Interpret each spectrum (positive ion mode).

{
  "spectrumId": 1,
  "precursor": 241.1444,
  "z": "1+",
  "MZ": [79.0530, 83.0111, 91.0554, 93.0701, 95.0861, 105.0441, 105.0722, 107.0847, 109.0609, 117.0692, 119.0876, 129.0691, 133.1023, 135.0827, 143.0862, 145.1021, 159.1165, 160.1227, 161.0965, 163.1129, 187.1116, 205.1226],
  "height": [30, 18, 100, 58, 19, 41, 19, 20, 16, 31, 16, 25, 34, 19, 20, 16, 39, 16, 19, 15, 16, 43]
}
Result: Ion formula C13H21O4+; adduct and structure open. Estimated probability 0.96. Observed at 170 s.
Assigned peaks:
- 79.0530: C6H7+
- 83.0111: C4H3O2+
- 91.0554: C7H7+
- 93.0701: C7H9+
- 95.0861: C7H11+
- 107.0847: C8H11+
- 117.0692: C9H9+
- 129.0691: C10H9+
- 133.1023: C10H13+
- 143.0862: C11H11+
- 145.1021: C11H13+
- 159.1165: C12H15+
- 161.0965: C11H13O+
- 163.1129: C11H15O+
- 187.1116: C13H15O+
- 205.1226: C13H17O2+

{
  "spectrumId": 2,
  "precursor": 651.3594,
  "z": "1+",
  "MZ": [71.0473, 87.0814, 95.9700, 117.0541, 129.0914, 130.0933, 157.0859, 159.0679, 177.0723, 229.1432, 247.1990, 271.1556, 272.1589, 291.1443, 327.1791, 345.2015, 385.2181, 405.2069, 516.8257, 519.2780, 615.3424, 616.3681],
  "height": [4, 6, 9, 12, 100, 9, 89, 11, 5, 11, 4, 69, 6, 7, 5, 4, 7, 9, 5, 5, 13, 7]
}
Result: C31H55O14+; most likely C31H54O14 as [M+H]+. No structure assigned. Likely class: Peptidomimetics. Estimated probability 0.96. Observed at 239 s.
Chance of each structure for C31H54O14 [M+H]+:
- CCC(C)C(OC(C)=O)C(=O)OC(C(=O)OC(C(=O)OC(C(=O)OCC(O)C(O)C(O)CO)C(C)CC)C(C)CC)C(C)CC (in silico) 14%
- other 86%
Assigned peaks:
- 71.0473: C4H7O+
- 87.0814: C5H11O+
- 117.0541: C5H9O3+
- 129.0914: C7H13O2+
- 157.0859: C8H13O3+
- 229.1432: C12H21O4+
- 271.1556: C14H23O5+
- 291.1443: C13H23O7+
- 327.1791: C17H27O6+
- 385.2181: C20H33O7+
- 519.2780: C25H43O11+
- 615.3424: C31H51O12+

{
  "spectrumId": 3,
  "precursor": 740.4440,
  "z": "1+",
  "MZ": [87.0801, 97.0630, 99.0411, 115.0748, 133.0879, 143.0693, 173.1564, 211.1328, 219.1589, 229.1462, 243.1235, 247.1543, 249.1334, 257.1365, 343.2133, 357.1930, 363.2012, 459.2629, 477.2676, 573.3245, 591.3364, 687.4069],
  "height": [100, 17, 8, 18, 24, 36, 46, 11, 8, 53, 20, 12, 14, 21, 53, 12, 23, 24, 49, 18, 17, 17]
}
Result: Ion formula C35H66NO15+; adduct and structure open. Likely class: Peptidomimetics. Estimated probability 0.98. Observed at 242 s.
Assigned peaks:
- 87.0801: C5H11O+
- 97.0630: C6H9O+
- 115.0748: C6H11O2+
- 143.0693: C7H11O3+
- 211.1328: C12H19O3+
- 219.1589: C11H23O4+
- 243.1235: C12H19O5+
- 247.1543: C12H23O5+
- 249.1334: C11H21O6+
- 257.1365: C13H21O5+
- 343.2133: C18H31O6+
- 357.1930: C18H29O7+
- 363.2012: C17H31O8+
- 459.2629: C23H39O9+
- 477.2676: C23H41O10+
- 591.3364: C29H51O12+

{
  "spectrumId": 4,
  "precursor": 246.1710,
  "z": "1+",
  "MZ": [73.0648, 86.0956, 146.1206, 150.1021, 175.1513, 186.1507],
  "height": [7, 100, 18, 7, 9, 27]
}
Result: Ion formula C12H24NO4+; adduct and structure open. Likely class: Carboxylic acids and derivatives. Estimated probability 1.00. Observed at 172 s.
Assigned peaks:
- 73.0648: C4H9O+
- 86.0956: C5H12N+
- 186.1507: C10H20NO2+

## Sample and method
Instrument: Maxis II HD Bruker q-TOF
Run type: standard
Material: 2-[(2-hydroxy-3-methylbutanoyl)amino]-4-methylpentanoic acid
Project: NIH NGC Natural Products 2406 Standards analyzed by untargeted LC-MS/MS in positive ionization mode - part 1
Tags: Natural Products, NIH, Standards, Spectral libraries, Pure compounds
